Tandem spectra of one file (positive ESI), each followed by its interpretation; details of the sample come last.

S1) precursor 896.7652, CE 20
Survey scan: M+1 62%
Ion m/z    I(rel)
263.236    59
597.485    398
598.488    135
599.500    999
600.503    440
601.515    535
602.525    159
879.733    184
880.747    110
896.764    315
[M+NH4]+ of TG 54:6, C57H98O6 (rule-based lipid annotation). Observed at 494 s.
Annotated peaks: m/z 263.236 C18H31O+ | m/z 597.485 C39H65O4+ | m/z 599.500 C39H67O4+ | m/z 602.525 C39H70O4+• | m/z 880.747 C57H100O6+• | m/z 896.764 C57H102NO6+ precursor

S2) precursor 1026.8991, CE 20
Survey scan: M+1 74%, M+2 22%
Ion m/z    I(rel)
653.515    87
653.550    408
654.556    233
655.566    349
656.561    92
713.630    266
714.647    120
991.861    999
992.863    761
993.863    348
Formula only (level 4): ion C65H120NO7+; adduct uncertain. Observed at 494 s.
Annotated peaks: m/z 653.550 C43H73O4+ | m/z 654.556 C43H74O4+• | m/z 655.566 C43H75O4+ | m/z 656.561 C42H74NO4+ | m/z 713.630 C43H85O7+ | m/z 992.863 C64H114NO6+

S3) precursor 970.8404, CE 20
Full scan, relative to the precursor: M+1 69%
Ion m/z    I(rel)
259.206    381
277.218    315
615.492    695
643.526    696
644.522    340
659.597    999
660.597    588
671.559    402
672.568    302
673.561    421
The ion is C61H112NO7+. Likely class: Glycerolipids. Estimated probability 1.00. Observed at 494 s.
Annotated peaks: m/z 259.206 C18H27O+ | m/z 644.522 C40H70NO5+ | m/z 659.597 C43H79O4+ | m/z 671.559 C43H75O5+ | m/z 672.568 C43H76O5+• | m/z 673.561 C42H75NO5+•

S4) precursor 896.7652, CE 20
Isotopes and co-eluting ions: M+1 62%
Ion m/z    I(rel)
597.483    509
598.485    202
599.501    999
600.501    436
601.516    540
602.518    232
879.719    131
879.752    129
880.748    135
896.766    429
The ion is C57H102NO6+. Likely class: Glycerolipids. Estimated probability 1.00. Observed at 494 s.
Annotated peaks: m/z 599.501 C39H67O4+ | m/z 880.748 C57H100O6+• | m/z 896.766 C57H102NO6+ precursor

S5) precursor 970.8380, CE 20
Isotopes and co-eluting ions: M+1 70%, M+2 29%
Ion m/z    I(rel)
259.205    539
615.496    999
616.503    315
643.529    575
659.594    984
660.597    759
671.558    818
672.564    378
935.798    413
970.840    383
The ion is C61H112NO7+. Estimated probability 1.00. Observed at 496 s.
Annotated peaks: m/z 259.205 C18H27O+ | m/z 615.496 C39H67O5+ | m/z 616.503 C39H68O5+• | m/z 643.529 C41H71O5+ | m/z 659.594 C43H79O4+ | m/z 671.558 C43H75O5+ | m/z 970.840 C61H112NO7+ precursor

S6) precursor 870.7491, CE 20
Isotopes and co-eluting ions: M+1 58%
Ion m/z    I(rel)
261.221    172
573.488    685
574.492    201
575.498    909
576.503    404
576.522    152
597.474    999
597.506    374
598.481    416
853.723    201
The ion is C55H100NO6+. Likely class: Glycerolipids. Estimated probability 0.98. Observed at 496 s.
Annotated peaks: m/z 261.221 C18H29O+ | m/z 573.488 C37H65O4+ | m/z 576.522 C33H70NO6+ | m/z 597.474 C38H63NO4+• | m/z 597.506 C36H69O6+

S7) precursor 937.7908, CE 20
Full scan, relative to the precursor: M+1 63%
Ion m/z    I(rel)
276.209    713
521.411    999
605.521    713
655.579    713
The ion is C59H105N2O6+. Another ion of the same compound would help confirm this. Estimated probability 0.98. Observed at 496 s.
Annotated peaks: m/z 276.209 C18H28O2+• | m/z 521.411 C34H53N2O2+ | m/z 655.579 C42H75N2O3+

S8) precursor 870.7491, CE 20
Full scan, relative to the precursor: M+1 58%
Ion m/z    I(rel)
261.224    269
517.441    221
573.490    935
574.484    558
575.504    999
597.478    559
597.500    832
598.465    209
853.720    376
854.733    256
The ion is C55H100NO6+. Estimated probability 0.97. Observed at 497 s.
Annotated peaks: m/z 573.490 C37H65O4+ | m/z 574.484 C36H64NO4+ | m/z 575.504 C37H67O4+ | m/z 597.478 C38H63NO4+• | m/z 854.733 C55H98O6+•

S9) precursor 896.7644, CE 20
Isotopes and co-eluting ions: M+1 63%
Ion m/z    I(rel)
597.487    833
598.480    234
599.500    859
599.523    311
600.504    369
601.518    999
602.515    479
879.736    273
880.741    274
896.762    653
The ion is best explained as C57H102NO6+. Observed at 498 s.
Annotated peaks: m/z 597.487 C39H65O4+ | m/z 599.523 C36H71O6+ | m/z 601.518 C39H69O4+ | m/z 602.515 C38H68NO4+ | m/z 880.741 C56H98NO6+ | m/z 896.762 C57H102NO6+ precursor

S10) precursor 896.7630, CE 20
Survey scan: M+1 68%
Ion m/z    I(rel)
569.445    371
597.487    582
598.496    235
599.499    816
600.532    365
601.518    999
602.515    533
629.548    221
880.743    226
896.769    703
The ion is C57H102NO6+. Likely class: Glycerolipids. Estimated probability 0.94. Observed at 499 s.
Annotated peaks: m/z 569.445 C36H59NO4+• | m/z 597.487 C39H65O4+ | m/z 598.496 C39H66O4+• | m/z 601.518 C39H69O4+ | m/z 602.515 C38H68NO4+ | m/z 629.548 C41H73O4+ | m/z 880.743 C56H98NO6+ | m/z 896.769 C57H102NO6+ precursor

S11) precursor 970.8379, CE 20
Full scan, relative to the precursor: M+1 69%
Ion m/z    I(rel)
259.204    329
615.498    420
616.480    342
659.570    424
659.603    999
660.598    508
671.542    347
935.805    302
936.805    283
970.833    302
The ion is C61H112NO7+. Estimated probability 0.96. Observed at 500 s.
Annotated peaks: m/z 615.498 C39H67O5+ | m/z 935.805 C61H107O6+ | m/z 936.805 C60H106NO6+ | m/z 970.833 C61H112NO7+ precursor

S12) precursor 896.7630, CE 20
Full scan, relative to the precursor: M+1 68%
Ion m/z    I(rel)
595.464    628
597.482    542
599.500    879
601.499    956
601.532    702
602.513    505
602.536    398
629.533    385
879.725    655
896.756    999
Level 4: C57H102NO6+. Observed at 500 s.
Annotated peaks: m/z 602.513 C38H68NO4+ | m/z 602.536 C35H72NO6+

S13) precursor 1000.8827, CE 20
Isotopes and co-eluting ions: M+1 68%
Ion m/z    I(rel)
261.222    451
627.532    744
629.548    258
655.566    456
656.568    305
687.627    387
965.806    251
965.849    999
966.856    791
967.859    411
The ion is C63H118NO7+. Estimated probability 0.91. Observed at 500 s.
Annotated peaks: m/z 261.222 C18H29O+ | m/z 627.532 C41H71O4+ | m/z 629.548 C41H73O4+ | m/z 655.566 C43H75O4+ | m/z 687.627 C45H83O4+ | m/z 965.849 C63H113O6+ | m/z 966.856 C63H114O6+• | m/z 967.859 C62H113NO6+•

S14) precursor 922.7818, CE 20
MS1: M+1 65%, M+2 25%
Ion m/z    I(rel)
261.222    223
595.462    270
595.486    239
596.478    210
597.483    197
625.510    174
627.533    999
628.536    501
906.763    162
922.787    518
The ion is C59H104NO6+. Likely class: Glycerolipids. Estimated probability 1.00. Observed at 501 s.
Annotated peaks: m/z 261.222 C18H29O+ | m/z 595.462 C38H61NO4+• | m/z 596.478 C39H64O4+• | m/z 627.533 C41H71O4+ | m/z 906.763 C59H102O6+• | m/z 922.787 C59H104NO6+ precursor

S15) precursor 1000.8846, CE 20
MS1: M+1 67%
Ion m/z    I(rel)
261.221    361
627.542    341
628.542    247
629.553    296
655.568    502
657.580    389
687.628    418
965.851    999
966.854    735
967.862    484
The ion is C63H118NO7+. Estimated probability 0.91. Observed at 501 s.
Annotated peaks: m/z 261.221 C18H29O+ | m/z 628.542 C41H72O4+• | m/z 629.553 C41H73O4+ | m/z 655.568 C43H75O4+ | m/z 657.580 C43H77O4+ | m/z 687.628 C45H83O4+ | m/z 965.851 C63H113O6+ | m/z 966.854 C62H112NO6+

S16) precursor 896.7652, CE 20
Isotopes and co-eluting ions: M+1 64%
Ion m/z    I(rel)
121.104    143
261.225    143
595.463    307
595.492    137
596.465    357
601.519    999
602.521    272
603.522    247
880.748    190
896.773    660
The ion is C57H102NO6+. Likely class: Glycerolipids. Estimated probability 0.97. Observed at 502 s.
Annotated peaks: m/z 595.463 C38H61NO4+• | m/z 595.492 C36H67O6+ | m/z 596.465 C38H62NO4+ | m/z 601.519 C39H69O4+ | m/z 880.748 C57H100O6+• | m/z 896.773 C57H102NO6+ precursor

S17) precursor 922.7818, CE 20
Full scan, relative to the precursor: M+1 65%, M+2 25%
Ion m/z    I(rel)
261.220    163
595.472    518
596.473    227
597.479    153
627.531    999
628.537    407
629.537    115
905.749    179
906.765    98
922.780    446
Lipid: TG 56:7 (C59H100O6, [M+NH4]+). Observed at 502 s.
Annotated peaks: m/z 261.220 C18H29O+ | m/z 595.472 C39H63O4+ | m/z 922.780 C59H104NO6+ precursor

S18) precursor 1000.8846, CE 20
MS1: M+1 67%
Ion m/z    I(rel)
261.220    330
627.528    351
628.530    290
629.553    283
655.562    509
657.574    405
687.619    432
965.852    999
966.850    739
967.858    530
The ion is C63H118NO7+. Estimated probability 0.91. Observed at 502 s.
Annotated peaks: m/z 628.530 C40H70NO4+ | m/z 629.553 C41H73O4+ | m/z 687.619 C44H81NO4+• | m/z 965.852 C63H113O6+ | m/z 966.850 C62H112NO6+ | m/z 967.858 C62H113NO6+•

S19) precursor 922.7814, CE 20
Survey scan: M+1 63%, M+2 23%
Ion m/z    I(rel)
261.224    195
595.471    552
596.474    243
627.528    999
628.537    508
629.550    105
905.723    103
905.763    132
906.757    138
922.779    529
Level 3: C59H100O6 | [M+NH4]+ | TG 56:7 or isomer. Observed at 504 s.
Annotated peaks: m/z 595.471 C39H63O4+ | m/z 629.550 C41H73O4+ | m/z 905.763 C59H101O6+ | m/z 906.757 C58H100NO6+ | m/z 922.779 C59H104NO6+ precursor

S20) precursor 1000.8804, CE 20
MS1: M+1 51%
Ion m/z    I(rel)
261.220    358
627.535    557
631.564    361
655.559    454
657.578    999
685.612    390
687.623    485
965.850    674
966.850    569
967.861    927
The ion is C63H118NO7+. Estimated probability 0.91. Observed at 505 s.
Annotated peaks: m/z 627.535 C41H71O4+ | m/z 631.564 C41H75O4+ | m/z 657.578 C43H77O4+ | m/z 685.612 C45H81O4+ | m/z 965.850 C63H113O6+ | m/z 966.850 C62H112NO6+ | m/z 967.861 C62H113NO6+•

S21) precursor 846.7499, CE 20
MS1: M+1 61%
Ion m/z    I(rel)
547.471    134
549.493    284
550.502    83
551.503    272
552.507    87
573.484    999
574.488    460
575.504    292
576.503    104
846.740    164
[M+NH4]+ of TG 50:3, C53H96O6 (rule-based lipid annotation). Sum composition; the individual chains are not resolved. Observed at 505 s.
Annotated peaks: m/z 547.471 C35H63O4+ | m/z 551.503 C35H67O4+ | m/z 575.504 C37H67O4+

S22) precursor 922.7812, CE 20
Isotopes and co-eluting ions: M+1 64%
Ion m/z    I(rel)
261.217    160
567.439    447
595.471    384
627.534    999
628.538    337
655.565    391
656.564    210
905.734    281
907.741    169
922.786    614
The ion is C59H104NO6+. Likely class: Glycerolipids. Estimated probability 0.98. Observed at 506 s.
Annotated peaks: m/z 567.439 C37H59O4+ | m/z 595.471 C39H63O4+ | m/z 627.534 C41H71O4+ | m/z 655.565 C43H75O4+ | m/z 656.564 C42H74NO4+ | m/z 922.786 C59H104NO6+ precursor

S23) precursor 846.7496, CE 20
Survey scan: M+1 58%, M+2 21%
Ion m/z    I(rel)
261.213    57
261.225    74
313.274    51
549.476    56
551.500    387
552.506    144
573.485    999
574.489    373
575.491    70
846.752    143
[M+NH4]+ of TG 50:3, C53H96O6 (rule-based lipid annotation). Only the total of carbons and double bonds is known. Observed at 508 s.
Annotated peaks: m/z 313.274 C19H37O3+ | m/z 573.485 C37H65O4+ | m/z 846.752 C53H100NO6+ precursor

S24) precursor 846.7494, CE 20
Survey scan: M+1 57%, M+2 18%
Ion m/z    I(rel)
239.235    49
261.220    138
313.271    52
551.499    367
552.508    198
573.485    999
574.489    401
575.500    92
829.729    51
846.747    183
triacylglycerol; TG 50:3; C53H96O6; [M+NH4]+. Observed at 509 s.
Annotated peaks: m/z 261.220 C18H29O+ | m/z 829.729 C53H97O6+ | m/z 846.747 C53H100NO6+ precursor

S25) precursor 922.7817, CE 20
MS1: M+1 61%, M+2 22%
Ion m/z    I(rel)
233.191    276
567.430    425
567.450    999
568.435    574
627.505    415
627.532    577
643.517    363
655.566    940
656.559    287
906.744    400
The ion is C59H104NO6+. Likely class: Glycerolipids. Estimated probability 0.97. Observed at 510 s.
Annotated peaks: m/z 233.191 C16H25O+ | m/z 567.430 C36H57NO4+• | m/z 567.450 C33H61NO6+• | m/z 568.435 C36H58NO4+ | m/z 627.532 C41H71O4+ | m/z 643.517 C40H69NO5+• | m/z 655.566 C43H75O4+ | m/z 656.559 C42H74NO4+

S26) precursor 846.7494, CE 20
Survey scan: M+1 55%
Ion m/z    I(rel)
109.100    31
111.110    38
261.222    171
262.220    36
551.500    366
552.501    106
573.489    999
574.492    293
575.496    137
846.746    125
[M+NH4]+ of TG 50:3, C53H96O6 (rule-based lipid annotation). Only the total of carbons and double bonds is known. Observed at 511 s.
Annotated peaks: m/z 261.222 C18H29O+ | m/z 573.489 C37H65O4+ | m/z 846.746 C53H100NO6+ precursor

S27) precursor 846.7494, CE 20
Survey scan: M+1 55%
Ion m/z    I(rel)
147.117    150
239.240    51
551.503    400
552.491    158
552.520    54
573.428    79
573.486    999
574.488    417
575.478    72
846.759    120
Level 3: TG 50:3 | C53H96O6 | [M+NH4]+. Only the total of carbons and double bonds is known. Observed at 512 s.
Annotated peaks: m/z 147.117 C11H15+ | m/z 551.503 C35H67O4+ | m/z 573.486 C37H65O4+ | m/z 846.759 C53H100NO6+ precursor

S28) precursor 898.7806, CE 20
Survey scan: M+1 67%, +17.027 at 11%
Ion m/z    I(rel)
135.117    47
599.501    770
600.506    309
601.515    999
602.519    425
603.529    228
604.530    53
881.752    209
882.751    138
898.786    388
Level 3: TG 54:5 | C57H100O6 | [M+NH4]+. Observed at 512 s.
Annotated peaks: m/z 135.117 C10H15+ | m/z 599.501 C39H67O4+ | m/z 882.751 C56H100NO6+ | m/z 898.786 C57H104NO6+ precursor

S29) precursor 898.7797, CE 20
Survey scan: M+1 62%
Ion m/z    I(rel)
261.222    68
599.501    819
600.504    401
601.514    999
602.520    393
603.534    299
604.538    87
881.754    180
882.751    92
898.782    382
triacylglycerol; TG 54:5; C57H100O6; [M+NH4]+. Observed at 513 s.
Annotated peaks: m/z 261.222 C18H29O+ | m/z 599.501 C39H67O4+ | m/z 603.534 C39H71O4+ | m/z 882.751 C56H100NO6+ | m/z 898.782 C57H104NO6+ precursor

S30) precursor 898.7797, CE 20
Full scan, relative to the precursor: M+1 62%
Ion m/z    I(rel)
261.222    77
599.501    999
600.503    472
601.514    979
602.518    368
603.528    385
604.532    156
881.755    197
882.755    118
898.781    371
Lipid: TG 54:5 (C57H100O6, [M+NH4]+). Sum composition; the individual chains are not resolved. Observed at 514 s.
Annotated peaks: m/z 261.222 C18H29O+ | m/z 599.501 C39H67O4+ | m/z 881.755 C57H101O6+ | m/z 882.755 C56H100NO6+ | m/z 898.781 C57H104NO6+ precursor

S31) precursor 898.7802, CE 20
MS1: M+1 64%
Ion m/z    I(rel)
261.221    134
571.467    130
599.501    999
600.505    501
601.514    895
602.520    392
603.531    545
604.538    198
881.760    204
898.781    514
[M+NH4]+ of TG 54:5, C57H100O6 (rule-based lipid annotation). Observed at 515 s.
Annotated peaks: m/z 261.221 C18H29O+ | m/z 599.501 C39H67O4+ | m/z 881.760 C57H101O6+ | m/z 898.781 C57H104NO6+ precursor

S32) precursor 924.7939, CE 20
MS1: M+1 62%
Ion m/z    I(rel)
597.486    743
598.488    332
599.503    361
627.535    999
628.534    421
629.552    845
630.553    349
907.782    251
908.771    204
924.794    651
Level 4: C59H106NO6+. Observed at 518 s.
Annotated peaks: m/z 597.486 C39H65O4+ | m/z 599.503 C39H67O4+ | m/z 627.535 C41H71O4+ | m/z 629.552 C41H73O4+ | m/z 908.771 C58H102NO6+ | m/z 924.794 C59H106NO6+ precursor

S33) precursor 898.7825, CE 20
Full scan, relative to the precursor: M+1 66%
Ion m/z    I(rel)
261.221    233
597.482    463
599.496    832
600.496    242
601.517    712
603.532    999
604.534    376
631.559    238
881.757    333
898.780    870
The ion is C57H104NO6+. Likely class: Glycerolipids. Estimated probability 0.99. Observed at 519 s.
Annotated peaks: m/z 261.221 C18H29O+ | m/z 600.496 C38H66NO4+ | m/z 601.517 C39H69O4+ | m/z 603.532 C39H71O4+ | m/z 881.757 C57H101O6+ | m/z 898.780 C57H104NO6+ precursor

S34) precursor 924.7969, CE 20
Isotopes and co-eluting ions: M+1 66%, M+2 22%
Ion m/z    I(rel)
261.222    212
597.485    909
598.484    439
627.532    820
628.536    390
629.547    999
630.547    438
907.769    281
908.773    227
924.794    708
The ion is best explained as C59H106NO6+. Observed at 521 s.
Annotated peaks: m/z 261.222 C18H29O+ | m/z 597.485 C39H65O4+ | m/z 598.484 C38H64NO4+ | m/z 627.532 C41H71O4+ | m/z 630.547 C40H72NO4+ | m/z 908.773 C58H102NO6+ | m/z 924.794 C59H106NO6+ precursor

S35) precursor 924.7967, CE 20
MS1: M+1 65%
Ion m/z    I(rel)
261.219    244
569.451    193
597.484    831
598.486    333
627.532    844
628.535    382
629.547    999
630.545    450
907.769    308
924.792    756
Precursor ion composition C59H106NO6+; no structure assigned. Observed at 523 s.
Annotated peaks: m/z 627.532 C41H71O4+ | m/z 630.545 C40H72NO4+ | m/z 924.792 C59H106NO6+ precursor

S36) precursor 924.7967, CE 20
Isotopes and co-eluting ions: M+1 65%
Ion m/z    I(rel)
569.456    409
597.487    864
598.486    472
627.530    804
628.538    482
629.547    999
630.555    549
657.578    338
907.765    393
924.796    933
Level 4: C59H106NO6+. Observed at 524 s.
Annotated peaks: m/z 569.456 C37H61O4+ | m/z 597.487 C39H65O4+ | m/z 598.486 C38H64NO4+ | m/z 629.547 C41H73O4+ | m/z 924.796 C59H106NO6+ precursor

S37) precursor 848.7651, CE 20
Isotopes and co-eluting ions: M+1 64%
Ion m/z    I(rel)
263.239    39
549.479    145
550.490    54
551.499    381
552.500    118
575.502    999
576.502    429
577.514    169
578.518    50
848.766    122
[M+NH4]+ of TG 50:2, C53H98O6 (rule-based lipid annotation). Observed at 524 s.
Annotated peaks: m/z 575.502 C37H67O4+ | m/z 848.766 C53H102NO6+ precursor

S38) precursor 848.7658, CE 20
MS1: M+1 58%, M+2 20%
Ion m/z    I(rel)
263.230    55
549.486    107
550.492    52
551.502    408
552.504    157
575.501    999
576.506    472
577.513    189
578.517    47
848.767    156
triacylglycerol; TG 50:2; C53H98O6; [M+NH4]+. Observed at 525 s.
Annotated peaks: m/z 549.486 C35H65O4+ | m/z 551.502 C35H67O4+ | m/z 575.501 C37H67O4+ | m/z 848.767 C53H102NO6+ precursor

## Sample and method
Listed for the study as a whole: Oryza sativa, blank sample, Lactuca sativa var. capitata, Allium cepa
Acquired on: Waters Xevo G2 Q-Tof
Sample metadata: tissue: seed; organism: Brassica napus
Project: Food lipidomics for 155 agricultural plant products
